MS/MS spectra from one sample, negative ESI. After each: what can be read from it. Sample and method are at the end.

{"spectrum": 1, "parent_mz": 579.0270, "energy": 30, "charge_state": "1-", "mass": [402.9944, 158.9253, 202.0788, 323.0287, 384.9839, 111.0200, 254.9907, 78.9590, 203.0857, 305.0183, 96.9696, 272.9572, 403.9974, 290.9675, 176.9368, 192.9920, 211.0024, 241.0138, 385.9896, 201.0709, 403.0634, 128.0357, 280.0232, 402.9241, 306.0209], "ab": [100, 43, 38, 37, 30, 27, 27, 25, 20, 20, 17, 13, 8, 7, 4, 4, 4, 4, 3, 3, 3, 3, 2, 2, 2], "ann": ["C9H13N2O12P2-", "", "", "C9H12N2O9P-", "C9H11N2O11P2-", "C4H3N2O2-", "C6H8O9P-", "O3P-", "", "C9H10N2O8P-", "H2O4P-", "", "", "C5H9O10P2-", "", "", "", "", "", "", "", "", "C8H11NO8P-", "", ""]}
Interpretation: [M-H]-, C15H22N2O18P2, O=C(O)C1OC(OP(=O)(O)OP(=O)(O)OCC2OC(n3ccc(=O)[nH]c3=O)C(O)C2O)C(O)C(O)C1O, Uridine 5'-diphosphoglucuronic acid [level 2] A positional isomer or stereoisomer could give the same spectrum. Compound class: Nucleosides, nucleotides, and analogues > Pyrimidine nucleotides. tR 5.8 min.

{"spectrum": 2, "parent_mz": 579.0271, "energy": 30, "charge_state": "1-", "mass": [402.9948, 202.0788, 203.0865, 158.9255, 111.0201, 384.9843, 323.0301, 254.9896, 78.9592, 305.0190, 272.9579, 96.9700, 290.9672, 403.9971, 192.9913, 128.0354, 403.0631, 201.0723, 176.9373, 304.0205, 164.8819, 114.0312, 385.9957], "ab": [100, 89, 44, 40, 31, 27, 25, 21, 21, 18, 12, 10, 6, 5, 4, 4, 3, 3, 3, 3, 3, 2, 2], "ann": ["C9H13N2O12P2-", "", "", "", "C4H3N2O2-", "", "C7H17O10P2-", "", "O3P-", "", "", "H2O4P-", "C5H9O10P2-", "", "C5H6O6P-", "", "", "", "", "", "", "", ""]}
Interpretation: Tentative: Uridine 5'-diphosphoglucuronic acid (C15H22N2O18P2, [M-H]-), O=C(O)C1OC(OP(=O)(O)OP(=O)(O)OCC2OC(n3ccc(=O)[nH]c3=O)C(O)C2O)C(O)C(O)C1O, or a close isomer. Class: Nucleosides, nucleotides, and analogues > Pyrimidine nucleotides. tR 5.9 min.

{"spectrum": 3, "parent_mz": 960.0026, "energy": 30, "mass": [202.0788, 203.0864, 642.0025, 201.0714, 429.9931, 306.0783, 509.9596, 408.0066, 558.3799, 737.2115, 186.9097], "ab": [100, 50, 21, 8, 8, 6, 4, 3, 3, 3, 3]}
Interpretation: Unknown. tR 6.0 min.

{"spectrum": 4, "parent_mz": 402.0103, "energy": 30, "charge_state": "1-", "mass": [78.9590, 158.9254, 202.0788, 111.0200, 272.9569, 110.0361, 383.9998, 402.0109, 203.0865, 384.9849, 96.9697, 304.0304, 96.9602, 305.0168, 174.9802, 176.9370, 290.9686, 192.9906, 323.0293, 201.0713], "ab": [100, 89, 21, 20, 19, 14, 14, 11, 11, 10, 8, 6, 4, 4, 3, 3, 3, 3, 2, 2], "ann": ["O3P- metaphosphate", "", "", "", "C5H7O9P2-", "C4H4N3O- (*n1ccc(N)nc1=O)", "C9H12N3O10P2- (H2O lost)", "C9H14N3O11P2- precursor", "", "", "H2O4P- dihydrogen phosphate", "", "", "", "C5H4O5P-", "", "C5H9O10P2- (*C1OC(COP(=O)(O)OP(=O)(O)O)C(O)C1O)", "C5H6O6P-", "", ""]}
Interpretation: Putatively Cytidine 5'-diphosphate (C9H15N3O11P2, [M-H]-): Nc1ccn(C2OC(COP(=O)(O)OP(=O)(O)O)C(O)C2O)c(=O)n1. (Nucleosides, nucleotides, and analogues > Pyrimidine nucleotides). tR 6.0 min.

{"spectrum": 5, "parent_mz": 402.9944, "energy": 30, "charge_state": "1-", "mass": [158.9254, 78.9591, 111.0201, 272.9573, 384.9839, 402.9948, 305.0184, 202.0788, 96.9697, 323.0292, 290.9680, 203.0866, 192.9905, 96.9603, 176.9363, 174.9793], "ab": [100, 67, 56, 29, 23, 22, 13, 12, 8, 8, 7, 6, 5, 4, 4, 3], "ann": ["", "O3P- metaphosphate", "C4H3N2O2- (*n1ccc(=O)[nH]c1=O)", "C5H7O9P2-", "C9H11N2O11P2- (H2O lost)", "C9H13N2O12P2- precursor", "C9H10N2O8P- (*P(=O)(O)OCC1OC(n2ccc(=O)[nH]c2=O)C(O)C1O)", "", "H2O4P- dihydrogen phosphate", "C9H12N2O9P- (*OP(=O)(O)OCC1OC(n2ccc(=O)[nH]c2=O)C(O)C1O)", "C5H9O10P2- (*C1OC(COP(=O)(O)OP(=O)(O)O)C(O)C1O)", "", "C5H6O6P-", "", "", "C5H4O5P-"]}
Interpretation: Neutral formula C9H14N2O12P2 ([M-H]-); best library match Uridine 5'-diphosphate, SMILES OP(=O)(O)OP(=O)(O)OCC1OC(n2ccc(=O)[nH]c2=O)C(O)C1O. tR 6.2 min.

{"spectrum": 6, "parent_mz": 402.9946, "energy": 30, "charge_state": "1-", "mass": [78.9590, 158.9253, 202.0788, 96.9603, 111.0201, 96.9697, 203.0863, 272.9569, 384.9846, 402.9960, 360.0417, 196.0287, 383.9980, 110.0361, 305.0177, 176.9364, 226.0836, 323.0294, 304.0631, 128.0354, 286.0501, 290.9688, 153.9821, 182.0934, 201.0707, 74.0250, 150.9802, 294.8791], "ab": [100, 78, 39, 38, 30, 24, 23, 21, 13, 11, 9, 9, 9, 7, 7, 5, 4, 4, 4, 4, 4, 4, 3, 3, 3, 3, 3, 3], "ann": ["O3P-", "", "", "", "C4H3N2O2-", "H2O4P-", "", "C5H7O9P2-", "C9H11N2O11P2- (H2O lost)", "C9H13N2O12P2- precursor", "", "", "", "", "C9H10N2O8P- (H3PO4 lost)", "", "", "C9H12N2O9P- (HPO3 lost)", "", "C5H6NO3-", "", "", "", "", "", "", "", ""]}
Interpretation: Uridine 5'-diphosphate, O=c1ccn(C2OC(COP(=O)(O)OP(=O)(O)O)C(O)C2O)c(=O)[nH]1 or a close isomer (C9H14N2O12P2, [M-H]-). Likely class: Pyrimidine nucleotides. Confidence 0.93. tR 6.4 min.
Ranked candidates for C9H14N2O12P2 [M-H]-: 0.26 Uridine 5'-diphosphate, O=c1ccn(C2OC(COP(=O)(O)OP(=O)(O)O)C(O)C2O)c(=O)[nH]1 | 0.74 not listed

{"spectrum": 7, "parent_mz": 579.0275, "energy": 30, "charge_state": "1-", "mass": [202.0788, 203.0866, 402.9938, 78.9591, 201.0718, 202.1026, 96.9697, 158.9258, 111.0202, 323.0298, 254.9930, 384.9831, 492.4059, 64.9082, 554.4330, 110.1036, 500.1064], "ab": [100, 53, 15, 9, 8, 6, 6, 5, 5, 5, 4, 4, 3, 3, 3, 3, 3], "ann": ["", "", "C9H13N2O12P2-", "O3P-", "", "", "H2O4P-", "", "C4H3N2O2-", "", "", "C9H11N2O11P2-", "", "", "", "", ""]}
Interpretation: C15H21N2O18P2-; most likely C15H22N2O18P2 as [M-H]-. No structure assigned. Confidence 0.99. tR 6.4 min.
Ranked candidates for C15H22N2O18P2 [M-H]-: 0.30 Uridine 5'-diphosphoglucuronic acid, O=C(O)C1OC(OP(=O)(O)OP(=O)(O)OCC2OC(n3ccc(=O)[nH]c3=O)C(O)C2O)C(O)C(O)C1O | 0.07 O=CC(O)C(O)C(O)C(OP(=O)(OCC1OC(n2ccc(=O)[nH]c2=O)C(O)C1O)OP(=O)(O)O)C(=O)O | 0.07 O=CC(O)C(O)C(O)C(O)C(=O)OP(=O)(OCC1OC(n2ccc(=O)[nH]c2=O)C(O)C1O)OP(=O)(O)O | 0.06 O=CC(OP(=O)(OCC1OC(n2ccc(=O)[nH]c2=O)C(O)C1O)OP(=O)(O)O)C(O)C(O)C(O)C(=O)O | 0.05 O=C(OP(=O)(OCC1OC(n2ccc(=O)[nH]c2=O)C(O)C1O)OP(=O)(O)O)C1OC(O)C(O)C(O)C1O | 0.45 not listed

{"spectrum": 8, "parent_mz": 565.0486, "energy": 30, "charge_state": "1-", "mass": [202.0788, 78.9590, 300.8534, 203.0865, 96.9696, 323.0281, 253.0461, 278.8718, 318.8637, 225.0513, 296.8826, 271.0579, 227.0668, 504.9309, 201.0711, 158.9260, 234.9128, 183.0776, 280.8710, 272.0904, 258.9507, 128.0353, 316.8275, 298.8829, 176.9367, 196.0255, 279.8731, 301.8544], "ab": [100, 70, 55, 47, 37, 30, 30, 28, 22, 16, 14, 14, 13, 12, 11, 10, 10, 10, 10, 9, 9, 8, 7, 7, 7, 7, 7, 7], "ann": ["", "O3P-", "", "", "H2O4P-", "C9H12N2O9P-", "C10H9N2O6-", "", "", "C9H9N2O5-", "", "", "C9H11N2O5-", "", "", "", "CO12P-", "C8H11N2O3-", "", "C8H19NO7P-", "C4H4O11P-", "C5H6NO3-", "", "", "", "C8H6NO5-", "", ""]}
Interpretation: C15H23N2O17P2-; most likely C15H24N2O17P2 as [M-H]-. No structure assigned. Confidence 0.98. tR 6.4 min.
Ranked candidates for C15H24N2O17P2 [M-H]-: 0.22 Uridine diphosphate glucose, O=c1nc(O)ccn1C1OC(COP(=O)(O)OP(=O)(O)OC2OC(CO)C(O)C(O)C2O)C(O)C1O | 0.10 O=CC(O)C(O)C(O)C(CO)OP(=O)(OCC1OC(n2ccc(=O)[nH]c2=O)C(O)C1O)OP(=O)(O)O | 0.10 O=c1ccn(C2OC(COP(=O)(O)OP(=O)(O)OC3OC(C(O)CO)C(O)C3O)C(O)C2O)c(=O)[nH]1 | 0.03 O=c1ccn(C2OC(COP(=O)(O)OP(=O)(O)OCC3(O)OC(CO)C(O)C3O)C(O)C2O)c(=O)[nH]1 | 0.03 O=c1ccn(C2OC(COP(=O)(OC3OC(CO)C(O)C(O)C3O)OP(=O)(O)O)C(O)C2O)c(=O)[nH]1 | 0.52 not listed

{"spectrum": 9, "parent_mz": 402.9947, "energy": 30, "charge_state": "1-", "mass": [78.9590, 158.9253, 202.0788, 96.9603, 96.9697, 111.0200, 203.0857, 272.9568, 196.0286, 360.0425, 384.9839, 402.9906, 226.0834, 128.0358, 201.0717, 153.9819, 304.0612, 150.9803, 305.0172, 286.0503, 176.9360, 182.0938, 294.8815, 323.0295, 169.0623, 224.0680, 110.0359, 278.8705], "ab": [100, 70, 55, 54, 48, 33, 32, 19, 18, 15, 14, 11, 9, 8, 8, 8, 7, 7, 7, 6, 5, 5, 4, 4, 4, 4, 4, 4], "ann": ["O3P-", "", "", "", "H2O4P-", "C4H3N2O2-", "", "C5H7O9P2-", "C9H9O3P-•", "", "C9H11N2O11P2- (H2O lost)", "C9H13N2O12P2- precursor", "", "C5H6NO3-", "", "C2H6NO3P2-", "", "C3H4O5P-", "C9H10N2O8P- (H3PO4 lost)", "", "", "", "", "C9H12N2O9P- (HPO3 lost)", "C7H9N2O3-", "", "", ""]}
Interpretation: Uridine 5'-diphosphate, O=c1ccn(C2OC(COP(=O)(O)OP(=O)(O)O)C(O)C2O)c(=O)[nH]1 or a close isomer (C9H14N2O12P2, [M-H]-). Likely class: Pyrimidine nucleotides. Confidence 0.93. tR 6.5 min.
Ranked candidates for C9H14N2O12P2 [M-H]-: 0.26 Uridine 5'-diphosphate, O=c1ccn(C2OC(COP(=O)(O)OP(=O)(O)O)C(O)C2O)c(=O)[nH]1 | 0.74 not listed

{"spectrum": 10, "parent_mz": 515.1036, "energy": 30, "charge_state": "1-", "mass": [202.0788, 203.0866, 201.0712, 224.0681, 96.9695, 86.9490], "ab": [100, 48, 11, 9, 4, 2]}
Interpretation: Formula C21H24O15 ([M-H]-), rings plus double bonds: 10. No structure assigned. tR 7.0 min.

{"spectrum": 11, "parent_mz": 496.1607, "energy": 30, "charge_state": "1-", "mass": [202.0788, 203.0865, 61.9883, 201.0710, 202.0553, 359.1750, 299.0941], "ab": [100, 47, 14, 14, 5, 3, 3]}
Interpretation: The ion is best explained as C26H26NO9-. tR 8.2 min.

{"spectrum": 12, "parent_mz": 421.2265, "energy": 30, "charge_state": "1-", "mass": [80.9651, 202.0788, 203.0864, 61.9883, 421.2246, 339.1991, 82.9609, 378.9016, 396.8675, 338.9097, 378.8464, 337.2069], "ab": [100, 56, 33, 18, 10, 8, 4, 4, 4, 4, 2, 2], "ann": ["HO3S-", "", "", "", "C20H37O7S- precursor", "C19H31O3S- (CH6O4 lost)", "", "", "", "", "", ""]}
Interpretation: Composition C20H37O7S-; not identified further. Likely class: Fatty Acyls. Confidence 1.00. tR 9.0 min.

{"spectrum": 13, "parent_mz": 535.3641, "energy": 30, "charge_state": "1-", "mass": [202.0788, 203.0860, 163.1130, 202.1021, 491.3748, 339.1997, 283.2643, 425.2698, 389.9489, 470.1194, 429.9263], "ab": [100, 56, 9, 6, 5, 5, 4, 3, 3, 3, 3], "ann": ["", "", "C11H15O-", "", "C30H51O5- (CO2 lost)", "", "", "", "", "", ""]}
Interpretation: Formula C31H52O7 ([M-H]-), rings plus double bonds: 6. No structure assigned. tR 9.2 min.

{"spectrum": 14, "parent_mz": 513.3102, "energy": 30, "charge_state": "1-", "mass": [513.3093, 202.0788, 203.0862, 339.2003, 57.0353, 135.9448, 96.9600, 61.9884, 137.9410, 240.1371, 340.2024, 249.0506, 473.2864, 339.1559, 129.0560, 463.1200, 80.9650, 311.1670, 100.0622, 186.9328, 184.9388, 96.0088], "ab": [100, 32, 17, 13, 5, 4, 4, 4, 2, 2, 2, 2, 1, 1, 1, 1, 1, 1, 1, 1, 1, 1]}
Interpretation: Unknown. tR 9.6 min.

{"spectrum": 15, "parent_mz": 415.2157, "energy": 30, "charge_state": "1-", "mass": [202.0788, 203.0865, 152.9864, 415.2163, 261.2220, 201.0704], "ab": [100, 51, 15, 8, 6, 4], "ann": ["", "", "C3H5O5S-", "C21H35O6S- precursor", "C18H29O-", ""]}
Interpretation: Level 4: C21H36O6S | [M-H]-. tR 9.8 min.

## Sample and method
Instrument: Thermo Orbitrap Exploris 120
Run type: pooled QC
Sample metadata: material: Tumor cells; chromatography: HILIC; ACQUITY UPLC BEH Amide (150 x 2.1 mm, 1.7 μm)
Data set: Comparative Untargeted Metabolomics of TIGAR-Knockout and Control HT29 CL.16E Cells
